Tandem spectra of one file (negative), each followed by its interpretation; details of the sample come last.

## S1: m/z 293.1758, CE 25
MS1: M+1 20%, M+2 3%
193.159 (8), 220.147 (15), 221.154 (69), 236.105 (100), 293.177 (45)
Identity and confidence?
Ion formula C17H25O4-; adduct and structure open. Estimated probability 1.00. Eluted at 5.7 min.
Annotated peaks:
- m/z 193.159 C13H21O- (loss of C4H4O3)
- m/z 220.147 C14H20O2-•
- m/z 221.154 C14H21O2- (loss of C3H4O2)
- m/z 236.105 C13H16O4-•
- m/z 293.177 precursor

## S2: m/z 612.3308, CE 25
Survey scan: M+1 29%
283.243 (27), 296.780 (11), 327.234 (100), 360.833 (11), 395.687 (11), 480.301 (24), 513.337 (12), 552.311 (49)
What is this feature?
Lipid: LPC 22:6 (C30H50NO7P, [M+HCOO]-). Eluted at 5.7 min.
Annotated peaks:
- m/z 283.243 C21H31-
- m/z 327.234 C22H31O2-
- m/z 480.301 C27H45O5P-•

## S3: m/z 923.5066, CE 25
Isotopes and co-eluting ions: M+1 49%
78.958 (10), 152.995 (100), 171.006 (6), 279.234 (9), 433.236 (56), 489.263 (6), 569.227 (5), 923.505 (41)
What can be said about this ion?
C45H82O15P2, seen as [M-H]-: *OCC(O)COP(=O)(O)OCC(O)COP(=O)(O)OCC(O)CO* with * = 2 chains, 36:4 in total. Eluted at 5.7 min.
Annotated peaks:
- m/z 152.995 C3H6O5P-
- m/z 171.006 C3H8O6P-
- m/z 433.236 C21H38O7P-
- m/z 923.505 precursor

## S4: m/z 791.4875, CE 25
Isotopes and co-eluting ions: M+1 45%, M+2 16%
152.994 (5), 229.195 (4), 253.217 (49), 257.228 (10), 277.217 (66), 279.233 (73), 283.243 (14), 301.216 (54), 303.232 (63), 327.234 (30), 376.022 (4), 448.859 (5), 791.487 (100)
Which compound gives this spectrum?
Likely formula C44H73O10P ([M-H]-, ion C44H72O10P-). Estimated probability 0.94. Eluted at 5.7 min.
Annotated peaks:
- m/z 229.195 C17H25-
- m/z 253.217 C16H29O2-
- m/z 257.228 C19H29-
- m/z 277.217 C18H29O2-
- m/z 279.233 C18H31O2-
- m/z 283.243 C21H31-
- m/z 301.216 C20H29O2-
- m/z 303.232 C20H31O2-
- m/z 791.487 precursor

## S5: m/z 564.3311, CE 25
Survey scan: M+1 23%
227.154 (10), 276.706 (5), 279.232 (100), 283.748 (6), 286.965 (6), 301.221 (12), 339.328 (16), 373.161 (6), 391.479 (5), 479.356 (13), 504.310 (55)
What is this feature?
[M+HCOO]- of LPC 18:2, C26H50NO7P (rule-based lipid annotation). Double-bond position and branching are not determined. Eluted at 5.7 min.
Annotated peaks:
- m/z 279.232 C18H31O2-
- m/z 504.310 C25H47NO7P- (loss of C2H4O2)

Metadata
Source: Mus musculus
Acquired on: Thermo Q Exactive Plus Orbitrap
Method: negative mode, reversed phase C18
Genotype: wild type
Treatment: 24 h fasting, no NAC
Material: liver
Sample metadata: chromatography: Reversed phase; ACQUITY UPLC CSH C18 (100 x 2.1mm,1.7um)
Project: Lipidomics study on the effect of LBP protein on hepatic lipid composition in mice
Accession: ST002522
